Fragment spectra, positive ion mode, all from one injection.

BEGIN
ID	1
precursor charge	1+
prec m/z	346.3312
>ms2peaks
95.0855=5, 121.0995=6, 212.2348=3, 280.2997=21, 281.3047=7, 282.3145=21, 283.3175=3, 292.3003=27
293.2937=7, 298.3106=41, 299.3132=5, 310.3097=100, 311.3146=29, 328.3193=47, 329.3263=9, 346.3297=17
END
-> Assigned ions: 328.3193 C20H42NO2+, 310.3097 C20H40NO+, 298.3106 C19H40NO+, 292.3003 C20H38N+. C20H44NO3+; most likely C20H43NO3 as [M+H]+. No structure assigned. Confidence 0.98. Observed at 6.1 min.

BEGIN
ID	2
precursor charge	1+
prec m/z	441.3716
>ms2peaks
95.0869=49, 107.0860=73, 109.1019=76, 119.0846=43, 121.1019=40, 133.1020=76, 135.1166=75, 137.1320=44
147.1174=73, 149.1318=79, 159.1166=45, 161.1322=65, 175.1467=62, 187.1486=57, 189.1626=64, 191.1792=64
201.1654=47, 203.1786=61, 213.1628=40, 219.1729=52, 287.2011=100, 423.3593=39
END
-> Peaks explained: 287.2011 C19H27O2+, 149.1318 C11H17+, 109.1019 C8H13+. The ion is C30H49O2+. Confidence 1.00. Observed at 7.7 min.

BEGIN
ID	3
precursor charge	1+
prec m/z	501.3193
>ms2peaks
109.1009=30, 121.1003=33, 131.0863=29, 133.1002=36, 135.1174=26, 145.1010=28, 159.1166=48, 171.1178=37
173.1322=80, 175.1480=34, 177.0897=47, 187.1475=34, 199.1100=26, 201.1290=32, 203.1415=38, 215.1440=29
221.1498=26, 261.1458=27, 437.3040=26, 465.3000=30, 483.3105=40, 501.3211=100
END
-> Peaks explained: 483.3105 C30H43O5+, 187.1475 C14H19+, 173.1322 C13H17+, 159.1166 C12H15+. The ion is C30H45O6+. Confidence 0.93. Observed at 4.3 min.

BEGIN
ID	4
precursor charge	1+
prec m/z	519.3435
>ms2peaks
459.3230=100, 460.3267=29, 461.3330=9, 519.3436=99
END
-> The ion is C32H48NaO4+. Another ion of the same compound would help confirm this. Confidence 0.97. Observed at 8.0 min.

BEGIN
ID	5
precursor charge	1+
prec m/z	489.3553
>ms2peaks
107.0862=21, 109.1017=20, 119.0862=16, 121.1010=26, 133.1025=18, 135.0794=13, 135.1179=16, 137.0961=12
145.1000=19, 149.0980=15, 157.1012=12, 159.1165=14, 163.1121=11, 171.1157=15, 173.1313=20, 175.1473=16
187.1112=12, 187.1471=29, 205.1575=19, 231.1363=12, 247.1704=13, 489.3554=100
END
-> Fragment formulas: 187.1471 C14H19+, 109.1017 C8H13+, 107.0862 C8H11+. The ion is C30H49O5+. Confidence 0.99. Observed at 4.1 min.

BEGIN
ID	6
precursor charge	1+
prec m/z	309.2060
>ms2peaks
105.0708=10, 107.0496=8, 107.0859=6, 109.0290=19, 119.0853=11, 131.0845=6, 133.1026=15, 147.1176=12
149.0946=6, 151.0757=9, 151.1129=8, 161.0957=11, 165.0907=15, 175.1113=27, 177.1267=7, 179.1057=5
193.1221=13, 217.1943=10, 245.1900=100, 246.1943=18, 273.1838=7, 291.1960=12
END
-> Fragments: 245.1900 C17H25O+, 175.1113 C12H15O+, 165.0907 C10H13O2+, 109.0290 C6H5O2+. The ion is C18H29O4+. Confidence 1.00. Observed at 5.5 min.

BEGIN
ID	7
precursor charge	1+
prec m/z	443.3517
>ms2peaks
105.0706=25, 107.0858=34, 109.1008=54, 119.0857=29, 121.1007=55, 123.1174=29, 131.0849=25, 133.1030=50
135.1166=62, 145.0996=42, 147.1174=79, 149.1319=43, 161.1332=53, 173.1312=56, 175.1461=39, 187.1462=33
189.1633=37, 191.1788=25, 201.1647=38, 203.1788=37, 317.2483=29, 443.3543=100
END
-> The ion is C29H47O3+. Confidence 1.00. Observed at 7.3 min.
Structure candidates for C29H46O3 [M+H]+, most likely first: 0.14 4beta-methylzymosterol-4alpha-carboxylate, CC(C)=CCCC(C)C1CCC2C3=C(CCC21C)C1(C)CCC(O)C(C)(C(=O)O)C1CC3 | 0.04 CCOC(=O)C(C)=CCCC(C)C1CCC2C3CC=C4CC(O)CCC4(C)C3CCC12C | 0.82 something else

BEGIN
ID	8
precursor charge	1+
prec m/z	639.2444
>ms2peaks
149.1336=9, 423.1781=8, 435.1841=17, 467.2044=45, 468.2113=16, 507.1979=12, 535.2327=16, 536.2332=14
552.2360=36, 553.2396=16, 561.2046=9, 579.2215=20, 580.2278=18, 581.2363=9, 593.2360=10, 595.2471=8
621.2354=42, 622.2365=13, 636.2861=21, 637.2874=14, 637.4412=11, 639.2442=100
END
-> Assigned ions: 621.2354 C35H33N4O7+, 579.2215 C33H31N4O6+, 468.2113 C25H30N3O6+, 435.1841 C32H23N2+. The ion is C35H35N4O8+. Likely class: Tetrapyrroles and derivatives. Confidence 0.90. Observed at 7.5 min.
Structure candidates for C35H34N4O8 [M+H]+, most likely first: 0.05 CCC1=C(C)c2cc3[nH]c(cc4nc(c5c6[nH]c(cc1n2)c(C)c6C(=O)C5(O)C(=O)OC)C(C=CC(=O)O)=C4C)c(C)c3C(O)CO (in silico) | 0.03 C=CC1=C(C)C2=NC1=CC1=NC(=C(CC)C1=CO)C=C1N=C3C(=C1C)C(=O)C(O)(C(=O)OC)C3=C1NC(=C2)C(C)(O)C1CCC(=O)O | 0.03 C=Cc1c(C)c2cc3nc(c4c5[nH]c(cc6nc(cc1[nH]2)C(C)(O)C6(O)CC)c(C)c5C(=O)C4(O)C(=O)OC)C(C=CC(=O)O)=C3C (in silico) | 0.89 something else

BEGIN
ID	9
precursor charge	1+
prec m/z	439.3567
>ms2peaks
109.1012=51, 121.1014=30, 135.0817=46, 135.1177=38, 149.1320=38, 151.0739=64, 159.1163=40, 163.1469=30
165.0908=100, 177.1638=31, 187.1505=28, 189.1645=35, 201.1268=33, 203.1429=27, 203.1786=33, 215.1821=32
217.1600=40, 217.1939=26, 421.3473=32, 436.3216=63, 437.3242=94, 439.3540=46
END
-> Peaks explained: 165.0908 C10H13O2+, 159.1163 C12H15+, 109.1012 C8H13+. The ion is C30H47O2+. Confidence 1.00. Observed at 8.1 min.

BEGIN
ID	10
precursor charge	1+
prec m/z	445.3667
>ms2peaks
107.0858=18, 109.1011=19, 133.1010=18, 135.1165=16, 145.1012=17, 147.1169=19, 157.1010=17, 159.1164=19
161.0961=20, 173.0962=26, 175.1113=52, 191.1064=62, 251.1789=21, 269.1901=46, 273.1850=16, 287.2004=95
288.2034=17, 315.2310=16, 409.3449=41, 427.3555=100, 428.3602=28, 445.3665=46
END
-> Assigned ions: 427.3555 C29H47O2+, 287.2004 C19H27O2+, 191.1064 C12H15O2+. The ion is C29H49O3+. Likely class: Steroids and steroid derivatives. Confidence 1.00. Observed at 6.6 min.

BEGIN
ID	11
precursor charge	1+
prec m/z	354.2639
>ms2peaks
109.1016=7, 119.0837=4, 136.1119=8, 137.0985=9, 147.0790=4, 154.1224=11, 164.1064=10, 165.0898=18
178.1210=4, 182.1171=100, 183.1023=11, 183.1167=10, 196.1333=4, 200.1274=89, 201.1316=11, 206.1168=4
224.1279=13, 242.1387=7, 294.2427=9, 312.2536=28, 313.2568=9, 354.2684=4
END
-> Peaks explained: 312.2536 C18H34NO3+, 224.1279 C12H18NO3+, 200.1274 C10H18NO3+, 182.1171 C10H16NO2+. The ion is C20H36NO4+. Confidence 1.00. Observed at 6.1 min.

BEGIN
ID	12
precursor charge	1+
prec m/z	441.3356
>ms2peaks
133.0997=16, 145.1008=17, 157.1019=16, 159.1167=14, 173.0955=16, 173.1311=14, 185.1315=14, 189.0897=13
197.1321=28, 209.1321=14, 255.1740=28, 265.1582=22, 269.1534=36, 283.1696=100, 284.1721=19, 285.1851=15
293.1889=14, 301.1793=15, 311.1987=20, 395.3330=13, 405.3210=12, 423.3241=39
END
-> Fragment formulas: 423.3241 C29H43O2+, 283.1696 C19H23O2+. The ion is C29H45O3+. Confidence 0.99. Observed at 4.7 min.

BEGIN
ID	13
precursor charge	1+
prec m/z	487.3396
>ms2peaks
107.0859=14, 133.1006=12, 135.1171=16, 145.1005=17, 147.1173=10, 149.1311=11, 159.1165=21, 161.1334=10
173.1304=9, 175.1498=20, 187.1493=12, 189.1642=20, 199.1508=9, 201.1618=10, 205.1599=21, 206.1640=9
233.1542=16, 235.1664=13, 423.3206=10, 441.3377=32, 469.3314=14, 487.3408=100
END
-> Assigned ions: 441.3377 C29H45O3+, 189.1642 C14H21+, 159.1165 C12H15+, 135.1171 C10H15+. C30H47O5+; most likely C30H46O5 as [M+H]+. No structure assigned. Likely class: Prenol lipids. Confidence 0.94. Observed at 5.1 min.

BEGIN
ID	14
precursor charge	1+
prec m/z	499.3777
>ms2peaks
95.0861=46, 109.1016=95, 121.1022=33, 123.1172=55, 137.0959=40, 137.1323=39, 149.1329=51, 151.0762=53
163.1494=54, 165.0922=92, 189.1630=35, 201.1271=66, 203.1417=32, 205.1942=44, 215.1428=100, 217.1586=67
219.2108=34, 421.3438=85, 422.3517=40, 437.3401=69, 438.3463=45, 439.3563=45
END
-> Fragment formulas: 437.3401 C30H45O2+, 215.1428 C15H19O+, 109.1016 C8H13+. The ion is C32H51O4+. Confidence 1.00. Observed at 8.1 min.

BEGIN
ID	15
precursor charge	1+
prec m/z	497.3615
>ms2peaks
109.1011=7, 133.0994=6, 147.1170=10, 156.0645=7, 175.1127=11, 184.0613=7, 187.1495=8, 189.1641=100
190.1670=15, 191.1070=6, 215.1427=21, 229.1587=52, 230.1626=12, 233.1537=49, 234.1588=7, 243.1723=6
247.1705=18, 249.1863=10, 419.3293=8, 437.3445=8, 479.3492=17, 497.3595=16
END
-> Assigned ions: 233.1537 C15H21O2+, 229.1587 C16H21O+, 189.1641 C14H21+. The ion is C32H49O4+. Confidence 1.00. Observed at 7.8 min.

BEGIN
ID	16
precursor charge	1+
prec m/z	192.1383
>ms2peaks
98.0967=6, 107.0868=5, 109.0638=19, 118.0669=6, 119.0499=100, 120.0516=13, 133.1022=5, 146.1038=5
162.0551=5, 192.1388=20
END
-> Main product ions: 119.0499 C8H7O+, 109.0638 C7H9O+, 98.0967 C6H12N+. The ion is C12H18NO+. Likely class: Benzene and substituted derivatives. Confidence 1.00. Observed at 4.5 min.

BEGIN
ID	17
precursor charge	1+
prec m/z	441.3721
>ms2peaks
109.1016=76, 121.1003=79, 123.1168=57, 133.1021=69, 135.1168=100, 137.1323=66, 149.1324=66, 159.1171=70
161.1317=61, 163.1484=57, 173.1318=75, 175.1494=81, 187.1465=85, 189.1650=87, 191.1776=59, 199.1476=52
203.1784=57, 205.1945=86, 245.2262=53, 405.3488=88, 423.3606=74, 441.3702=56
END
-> Fragment formulas: 205.1945 C15H25+, 173.1318 C13H17+, 135.1168 C10H15+, 109.1016 C8H13+. The ion is C30H49O2+. Confidence 1.00. Observed at 7.7 min.

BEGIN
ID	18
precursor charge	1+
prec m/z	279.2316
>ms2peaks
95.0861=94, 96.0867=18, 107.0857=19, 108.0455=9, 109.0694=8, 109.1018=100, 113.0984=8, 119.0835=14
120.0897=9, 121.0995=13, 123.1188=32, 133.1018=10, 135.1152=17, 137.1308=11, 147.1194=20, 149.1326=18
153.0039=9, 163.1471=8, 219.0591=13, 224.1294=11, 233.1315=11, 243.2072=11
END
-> Fragments: 163.1471 C12H19+, 149.1326 C11H17+, 109.1018 C8H13+, 107.0857 C8H11+, 95.0861 C7H11+. The ion is C18H31O2+. Confidence 0.99. Observed at 7.1 min.

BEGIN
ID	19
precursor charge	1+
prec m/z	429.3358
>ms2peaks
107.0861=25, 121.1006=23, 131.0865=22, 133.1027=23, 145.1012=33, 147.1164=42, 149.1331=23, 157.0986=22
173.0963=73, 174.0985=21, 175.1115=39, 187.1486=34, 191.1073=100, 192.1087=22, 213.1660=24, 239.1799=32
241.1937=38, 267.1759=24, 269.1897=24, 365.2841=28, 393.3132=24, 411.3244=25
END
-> The ion is C28H45O3+. Confidence 1.00. Observed at 7.5 min.

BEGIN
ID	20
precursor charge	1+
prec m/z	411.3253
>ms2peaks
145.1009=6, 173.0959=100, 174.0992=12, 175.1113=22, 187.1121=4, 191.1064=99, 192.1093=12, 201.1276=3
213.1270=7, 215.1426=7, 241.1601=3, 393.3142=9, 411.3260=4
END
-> Main product ions: 393.3142 C28H41O+, 191.1064 C12H15O2+, 175.1113 C12H15O+, 173.0959 C12H13O+. C28H43O2+; most likely C28H42O2 as [M+H]+. No structure assigned. Likely class: Steroids and steroid derivatives. Confidence 0.97. Observed at 7.8 min.
Structure candidates, most likely first: 0.18 C=C(CCC(C)C1CCC2C3=C(CCC21C)C1(C)CCC(O)CC1=CC3=O)C(C)C as [M+H]+ (in silico) | 0.13 Ergosterol peroxide, CC(C)C(C)C=CC(C)C1CCC2C1(C)CCC1C23C=CC2(CC(O)CCC12C)OO3 as [M+H-H2O]+ | 0.69 something else

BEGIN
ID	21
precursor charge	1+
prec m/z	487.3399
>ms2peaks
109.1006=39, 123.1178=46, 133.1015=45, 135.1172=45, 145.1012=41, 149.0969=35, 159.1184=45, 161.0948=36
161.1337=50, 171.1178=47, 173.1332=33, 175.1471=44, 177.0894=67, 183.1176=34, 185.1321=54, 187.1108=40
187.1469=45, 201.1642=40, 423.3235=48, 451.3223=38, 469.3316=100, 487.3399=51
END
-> Main product ions: 469.3316 C30H45O4+, 423.3235 C29H43O2+, 201.1642 C15H21+, 185.1321 C14H17+, 175.1471 C13H19+, 135.1172 C10H15+. The ion is C30H47O5+. Confidence 1.00. Observed at 4.8 min.

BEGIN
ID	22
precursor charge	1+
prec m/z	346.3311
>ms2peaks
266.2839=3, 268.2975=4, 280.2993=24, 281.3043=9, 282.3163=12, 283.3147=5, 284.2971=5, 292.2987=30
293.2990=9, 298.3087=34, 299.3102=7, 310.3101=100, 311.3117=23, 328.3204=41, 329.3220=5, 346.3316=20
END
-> Assigned ions: 328.3204 C20H42NO2+, 310.3101 C20H40NO+, 298.3087 C19H40NO+. C20H44NO3+; most likely C20H43NO3 as [M+H]+. No structure assigned. Confidence 0.99. Observed at 6.1 min.

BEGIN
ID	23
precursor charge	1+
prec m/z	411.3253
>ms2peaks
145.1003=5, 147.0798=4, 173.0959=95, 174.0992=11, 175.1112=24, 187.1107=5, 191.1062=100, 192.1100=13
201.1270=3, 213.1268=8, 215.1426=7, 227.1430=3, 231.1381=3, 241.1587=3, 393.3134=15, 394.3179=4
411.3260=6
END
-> Main product ions: 191.1062 C12H15O2+, 173.0959 C12H13O+. The ion is C28H43O2+. Likely class: Steroids and steroid derivatives. Confidence 1.00. Observed at 7.7 min.

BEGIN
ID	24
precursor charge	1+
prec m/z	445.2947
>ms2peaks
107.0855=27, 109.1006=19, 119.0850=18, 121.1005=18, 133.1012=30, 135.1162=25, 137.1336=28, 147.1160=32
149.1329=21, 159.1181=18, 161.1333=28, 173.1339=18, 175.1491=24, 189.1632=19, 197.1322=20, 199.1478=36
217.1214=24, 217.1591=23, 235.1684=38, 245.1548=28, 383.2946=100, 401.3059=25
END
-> The ion is C27H41O5+. Confidence 0.98. Observed at 5.2 min.

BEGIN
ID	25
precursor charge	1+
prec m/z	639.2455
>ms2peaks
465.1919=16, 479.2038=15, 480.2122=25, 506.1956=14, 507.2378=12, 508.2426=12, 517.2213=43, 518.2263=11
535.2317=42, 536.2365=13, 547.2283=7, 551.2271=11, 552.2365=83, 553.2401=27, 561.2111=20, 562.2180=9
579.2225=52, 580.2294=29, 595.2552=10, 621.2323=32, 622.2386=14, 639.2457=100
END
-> C35H35N4O8+; most likely C35H34N4O8 as [M+H]+. No structure assigned. Confidence 0.96. Observed at 6.8 min.

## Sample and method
Species: Atta texana
Instrument: maXis
Study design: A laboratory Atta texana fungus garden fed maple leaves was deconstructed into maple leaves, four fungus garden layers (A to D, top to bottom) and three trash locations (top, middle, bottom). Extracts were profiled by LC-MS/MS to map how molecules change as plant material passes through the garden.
Extract: dichloromethane-methanol (2:1)
Method: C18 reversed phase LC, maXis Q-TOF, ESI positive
Material: fungus garden
Setting: fungus garden layer A
Data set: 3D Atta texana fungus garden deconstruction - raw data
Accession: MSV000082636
